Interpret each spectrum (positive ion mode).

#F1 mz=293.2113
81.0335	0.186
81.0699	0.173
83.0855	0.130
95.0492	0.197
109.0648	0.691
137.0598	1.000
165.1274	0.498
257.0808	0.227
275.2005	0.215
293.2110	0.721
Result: Ion formula C18H29O3+; adduct and structure open. (p = 0.99). It comes off at 7.9 min.
Peak assignments: 81.0335 = C5H5O+ | 81.0699 = C6H9+ | 83.0855 = C6H11+ | 95.0492 = C6H7O+ (loss of C12H22O2) | 109.0648 = C7H9O+ (loss of C11H20O2) | 137.0598 = C8H9O2+ (loss of C10H20O) | 165.1274 = C11H17O+ (loss of C7H12O2) | 275.2005 = C18H27O2+ (loss of H2O) | 293.2110 = precursor

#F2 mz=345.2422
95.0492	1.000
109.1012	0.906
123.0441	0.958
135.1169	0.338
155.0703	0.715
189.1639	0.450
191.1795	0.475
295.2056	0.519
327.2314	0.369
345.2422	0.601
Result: Ion formula C22H33O3+; adduct and structure open. Likely class: Prenol lipids. (p = 1.00). It comes off at 7.8 min.
Peak assignments: 95.0492 = C6H7O+ | 109.1012 = C8H13+ | 123.0441 = C7H7O2+ | 135.1169 = C10H15+ | 155.0703 = C8H11O3+ (loss of C14H22) | 189.1639 = C14H21+ (loss of C8H12O3) | 191.1795 = C14H23+ (loss of C8H10O3) | 295.2056 = C21H27O+ (loss of CH6O2) | 327.2314 = C22H31O2+ (loss of H2O) | 345.2422 = precursor

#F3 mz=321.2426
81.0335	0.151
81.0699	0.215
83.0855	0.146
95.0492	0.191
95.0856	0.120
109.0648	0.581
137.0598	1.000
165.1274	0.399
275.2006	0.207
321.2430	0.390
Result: Ion formula C20H33O3+; adduct and structure open. (p = 1.00). It comes off at 7.8 min.
Peak assignments: 81.0335 = C5H5O+ | 81.0699 = C6H9+ | 83.0855 = C6H11+ | 95.0492 = C6H7O+ | 95.0856 = C7H11+ | 109.0648 = C7H9O+ | 137.0598 = C8H9O2+ (loss of C12H24O) | 165.1274 = C11H17O+ (loss of C9H16O2) | 275.2006 = C18H27O2+ (loss of C2H6O) | 321.2430 = precursor

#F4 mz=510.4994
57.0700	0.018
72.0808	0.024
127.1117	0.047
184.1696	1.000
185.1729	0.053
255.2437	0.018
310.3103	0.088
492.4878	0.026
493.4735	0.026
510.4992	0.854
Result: C31H64N3O2+; most likely C31H63N3O2 as [M+H]+. No structure assigned. Likely class: Fatty Acyls. (p = 0.98). It comes off at 7.7 min.
Peak assignments: 127.1117 = C8H15O+ | 184.1696 = C11H22NO+ | 310.3103 = C20H40NO+ | 510.4992 = precursor
Structure candidates for C31H63N3O2 [M+H]+, most likely first: CCCCCCCCCCCCCCCC(=O)NCCCCNCCCNC(=O)CCCCCCC (in silico) 0.20 | other 0.80

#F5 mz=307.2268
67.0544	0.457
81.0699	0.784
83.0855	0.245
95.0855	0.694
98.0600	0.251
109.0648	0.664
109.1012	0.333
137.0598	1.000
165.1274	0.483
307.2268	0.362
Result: Ion formula C19H31O3+; adduct and structure open. (p = 1.00). It comes off at 7.8 min.
Peak assignments: 67.0544 = C5H7+ | 81.0699 = C6H9+ | 83.0855 = C6H11+ | 95.0855 = C7H11+ | 109.0648 = C7H9O+ (loss of C12H22O2) | 109.1012 = C8H13+ (loss of C11H18O3) | 137.0598 = C8H9O2+ (loss of C11H22O) | 165.1274 = C11H17O+ (loss of C8H14O2) | 307.2268 = precursor

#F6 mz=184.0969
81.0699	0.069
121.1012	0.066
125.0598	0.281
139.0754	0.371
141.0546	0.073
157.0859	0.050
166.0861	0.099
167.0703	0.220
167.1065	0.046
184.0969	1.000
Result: C9H14NO3+; most likely C9H13NO3 as [M+H]+. No structure assigned. (p = 0.90). It comes off at 7.8 min.
Peak assignments: 81.0699 = C6H9+ (loss of C3H5NO3) | 125.0598 = C7H9O2+ (loss of C2H5NO) | 139.0754 = C8H11O2+ (loss of CH3NO) | 141.0546 = C7H9O3+ (loss of C2H5N) | 157.0859 = C8H13O3+ (loss of HCN) | 166.0861 = C9H12NO2+ (loss of H2O) | 167.0703 = C9H11O3+ (loss of NH3) | 184.0969 = precursor
Structure candidates for C9H13NO3 [M+H]+, most likely first: 3-Aipta, CC(=O)C1=C(O)C(C(C)C)NC1=O 0.15 | other 0.85

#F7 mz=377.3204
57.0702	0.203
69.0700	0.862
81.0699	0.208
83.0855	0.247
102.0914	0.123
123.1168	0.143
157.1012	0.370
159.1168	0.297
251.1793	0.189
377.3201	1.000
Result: Ion formula C28H41+; adduct and structure open. (p = 0.99). It comes off at 7.9 min.
Peak assignments: 57.0702 = C4H9+ | 69.0700 = C5H9+ | 81.0699 = C6H9+ | 83.0855 = C6H11+ | 123.1168 = C9H15+ | 157.1012 = C12H13+ | 159.1168 = C12H15+ | 251.1793 = C19H23+ (loss of C9H18) | 377.3201 = precursor
Structure candidates for C28H44O2 [M+H-2H2O]+, most likely first: CC1=C(C=CC2=CCCC3(C)C2CCC3C(C)C=CC(C)C(C)C)CC(O)CC1O 0.06 | CC(C)C(C)C=CC(C)C1CCC2C3=C(CCC21C)C1(C)CCC(O)CC1(O)C=C3 (in silico) 0.05 | other 0.89

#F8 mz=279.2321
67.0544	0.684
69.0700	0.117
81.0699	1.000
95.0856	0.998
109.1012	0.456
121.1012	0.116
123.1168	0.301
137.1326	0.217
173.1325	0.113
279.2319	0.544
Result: Ion formula C18H31O2+; adduct and structure open. Likely class: Fatty Acyls. (p = 1.00). It comes off at 7.9 min.
Peak assignments: 67.0544 = C5H7+ | 69.0700 = C5H9+ | 81.0699 = C6H9+ (loss of C12H22O2) | 95.0856 = C7H11+ (loss of C11H20O2) | 109.1012 = C8H13+ (loss of C10H18O2) | 123.1168 = C9H15+ (loss of C9H16O2) | 137.1326 = C10H17+ (loss of C8H14O2) | 279.2319 = precursor

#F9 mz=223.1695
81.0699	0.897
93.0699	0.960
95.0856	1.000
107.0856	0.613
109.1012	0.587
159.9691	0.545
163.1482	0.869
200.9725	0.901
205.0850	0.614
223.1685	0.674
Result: Ion formula C14H23O2+; adduct and structure open. (p = 1.00). It comes off at 7.9 min.
Peak assignments: 81.0699 = C6H9+ (loss of C8H14O2) | 93.0699 = C7H9+ (loss of C7H14O2) | 95.0856 = C7H11+ (loss of C7H12O2) | 107.0856 = C8H11+ (loss of C6H12O2) | 109.1012 = C8H13+ (loss of C6H10O2) | 163.1482 = C12H19+ (loss of C2H4O2) | 223.1685 = precursor

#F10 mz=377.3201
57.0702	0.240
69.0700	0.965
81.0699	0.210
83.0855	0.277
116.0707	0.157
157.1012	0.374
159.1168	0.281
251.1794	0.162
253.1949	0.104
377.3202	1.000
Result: Ion formula C28H41+; adduct and structure open. (p = 0.99). It comes off at 7.7 min.
Peak assignments: 57.0702 = C4H9+ | 69.0700 = C5H9+ | 81.0699 = C6H9+ | 83.0855 = C6H11+ | 157.1012 = C12H13+ | 159.1168 = C12H15+ | 251.1794 = C19H23+ (loss of C9H18) | 253.1949 = C19H25+ (loss of C9H16) | 377.3202 = precursor

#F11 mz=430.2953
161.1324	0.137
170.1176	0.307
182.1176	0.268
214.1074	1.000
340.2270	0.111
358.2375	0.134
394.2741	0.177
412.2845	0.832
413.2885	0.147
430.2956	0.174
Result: Level 2: C26H39NO4 | [M+H]+ | CCC(C)c1c(O)c(C(=O)C2C3C(C)CC(C)CC3C=CC2C2(C)OC2C)c(O)n1C. It comes off at 7.9 min.
Peak assignments: 161.1324 = C12H17+ | 170.1176 = C9H16NO2+ | 182.1176 = C10H16NO2+ | 214.1074 = C10H16NO4+ | 340.2270 = C22H30NO2+ (loss of C4H10O2) | 358.2375 = C22H32NO3+ (loss of C4H8O) | 394.2741 = C26H36NO2+ (loss of 2 H2O) | 412.2845 = C26H38NO3+ (loss of H2O) | 430.2956 = precursor

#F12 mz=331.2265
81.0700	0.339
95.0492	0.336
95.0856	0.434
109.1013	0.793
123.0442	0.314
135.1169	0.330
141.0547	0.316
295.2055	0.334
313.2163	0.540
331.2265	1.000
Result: Ion formula C21H31O3+; adduct and structure open. Likely class: Prenol lipids. (p = 1.00). It comes off at 7.9 min.
Peak assignments: 81.0700 = C6H9+ | 95.0492 = C6H7O+ | 95.0856 = C7H11+ | 109.1013 = C8H13+ | 123.0442 = C7H7O2+ | 135.1169 = C10H15+ (loss of C11H16O3) | 141.0547 = C7H9O3+ (loss of C14H22) | 295.2055 = C21H27O+ (loss of 2 H2O) | 313.2163 = C21H29O2+ (loss of H2O) | 331.2265 = precursor

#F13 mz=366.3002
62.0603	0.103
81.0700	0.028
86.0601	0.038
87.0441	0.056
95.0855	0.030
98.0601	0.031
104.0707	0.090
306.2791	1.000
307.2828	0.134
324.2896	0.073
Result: C22H40NO3+; most likely C22H39NO3 as [M+H]+. No structure assigned. Likely class: Fatty Acyls. (p = 0.84). It comes off at 7.8 min.
Peak assignments: 62.0603 = C2H8NO+ | 87.0441 = C4H7O2+ | 104.0707 = C4H10NO2+ | 306.2791 = C20H36NO+ (loss of C2H4O2) | 324.2896 = C20H38NO2+ (loss of C2H2O)
Structure candidates for C22H39NO3 [M+H]+, most likely first: CCCCCC=CCC=CCCCCCCCC(=O)NCCOC(C)=O (in silico) 0.22 | other 0.78

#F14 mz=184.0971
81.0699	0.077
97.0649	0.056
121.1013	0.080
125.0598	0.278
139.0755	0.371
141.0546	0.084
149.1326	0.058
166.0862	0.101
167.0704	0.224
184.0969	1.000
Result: Ion formula C9H14NO3+; adduct and structure open. (p = 1.00). It comes off at 7.9 min.
Peak assignments: 81.0699 = C6H9+ (loss of C3H5NO3) | 97.0649 = C6H9O+ (loss of C3H5NO2) | 125.0598 = C7H9O2+ (loss of C2H5NO) | 139.0755 = C8H11O2+ (loss of CH3NO) | 141.0546 = C7H9O3+ (loss of C2H5N) | 166.0862 = C9H12NO2+ (loss of H2O) | 167.0704 = C9H11O3+ (loss of NH3) | 184.0969 = precursor

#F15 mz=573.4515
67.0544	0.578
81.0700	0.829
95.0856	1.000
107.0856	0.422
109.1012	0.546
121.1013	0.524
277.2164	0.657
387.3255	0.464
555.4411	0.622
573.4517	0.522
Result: Ion formula C36H61O5+; adduct and structure open. (p = 0.96). It comes off at 7.9 min.
Peak assignments: 67.0544 = C5H7+ | 81.0700 = C6H9+ | 95.0856 = C7H11+ | 107.0856 = C8H11+ | 109.1012 = C8H13+ | 277.2164 = C18H29O2+ | 387.3255 = C26H43O2+ (loss of C10H18O3) | 555.4411 = C36H59O4+ (loss of H2O) | 573.4517 = precursor

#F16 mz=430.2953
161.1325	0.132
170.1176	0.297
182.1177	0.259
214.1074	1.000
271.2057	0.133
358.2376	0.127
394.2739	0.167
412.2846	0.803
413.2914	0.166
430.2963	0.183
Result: Level 2: C26H39NO4 | [M+H]+ | CCC(C)c1c(O)c(C(=O)C2C3C(C)CC(C)CC3C=CC2C2(C)OC2C)c(O)n1C. It comes off at 7.7 min.
Peak assignments: 161.1325 = C12H17+ | 170.1176 = C9H16NO2+ | 182.1177 = C10H16NO2+ | 214.1074 = C10H16NO4+ | 358.2376 = C22H32NO3+ (loss of C4H8O) | 394.2739 = C26H36NO2+ (loss of 2 H2O) | 412.2846 = C26H38NO3+ (loss of H2O) | 430.2963 = precursor

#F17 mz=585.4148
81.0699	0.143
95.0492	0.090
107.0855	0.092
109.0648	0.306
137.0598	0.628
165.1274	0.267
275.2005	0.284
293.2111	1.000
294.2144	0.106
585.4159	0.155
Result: Ion formula C36H57O6+; adduct and structure open. (p = 0.96). It comes off at 7.8 min.
Peak assignments: 81.0699 = C6H9+ | 95.0492 = C6H7O+ | 107.0855 = C8H11+ | 109.0648 = C7H9O+ | 137.0598 = C8H9O2+ | 165.1274 = C11H17O+ | 275.2005 = C18H27O2+ | 293.2111 = C18H29O3+ | 585.4159 = precursor

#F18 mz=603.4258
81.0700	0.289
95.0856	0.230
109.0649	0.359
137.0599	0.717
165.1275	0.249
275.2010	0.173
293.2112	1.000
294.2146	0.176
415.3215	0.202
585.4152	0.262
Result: Tentative composition C36H59O7+. (p = 0.77). It comes off at 7.9 min.
Peak assignments: 81.0700 = C6H9+ | 95.0856 = C7H11+ | 109.0649 = C7H9O+ | 137.0599 = C8H9O2+ | 165.1275 = C11H17O+ | 275.2010 = C18H27O2+ | 293.2112 = C18H29O3+ | 415.3215 = C27H43O3+ (loss of C9H16O4) | 585.4152 = C36H57O6+ (loss of H2O)

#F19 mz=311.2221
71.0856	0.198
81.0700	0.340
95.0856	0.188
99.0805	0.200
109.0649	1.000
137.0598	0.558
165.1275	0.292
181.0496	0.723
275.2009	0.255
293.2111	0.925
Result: Ion formula C18H31O4+; adduct and structure open. (p = 0.99). It comes off at 7.9 min.
Peak assignments: 71.0856 = C5H11+ | 81.0700 = C6H9+ | 95.0856 = C7H11+ | 99.0805 = C6H11O+ | 109.0649 = C7H9O+ | 137.0598 = C8H9O2+ (loss of C10H22O2) | 165.1275 = C11H17O+ (loss of C7H14O3) | 275.2009 = C18H27O2+ (loss of 2 H2O) | 293.2111 = C18H29O3+ (loss of H2O)

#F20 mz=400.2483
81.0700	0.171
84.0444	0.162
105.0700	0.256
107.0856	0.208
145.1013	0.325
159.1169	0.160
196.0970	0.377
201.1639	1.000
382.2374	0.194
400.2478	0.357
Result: Tentative: Altersetin (C24H33NO4, [M+H]+), CC=CC=CC1C=CC2CC(C)CCC2C1(C)C(O)=C1C(=O)C(C(C)O)N=C1O, or a close isomer. The spectrum does not separate it from CC=CC=CC1C=CC2CC(C)CCC2C1(C)C(=O)c1c(O)[nH]c(C(C)O)c1O. Compound class: Organoheterocyclic compounds / Pyrrolines. It comes off at 7.8 min.
Peak assignments: 81.0700 = C6H9+ | 84.0444 = C4H6NO+ | 105.0700 = C8H9+ | 107.0856 = C8H11+ | 145.1013 = C11H13+ | 159.1169 = C12H15+ | 196.0970 = C10H14NO3+ | 201.1639 = C15H21+ (loss of C9H13NO4) | 382.2374 = C24H32NO3+ (loss of H2O) | 400.2478 = precursor

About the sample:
Source: Alternaria
Acquired on: Q Exactive
This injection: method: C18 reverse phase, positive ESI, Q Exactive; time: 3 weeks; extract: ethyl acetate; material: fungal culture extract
Dataset: Chemical and Genetic Fungal Diversity
Tags: LCMS, ALTERNARIA
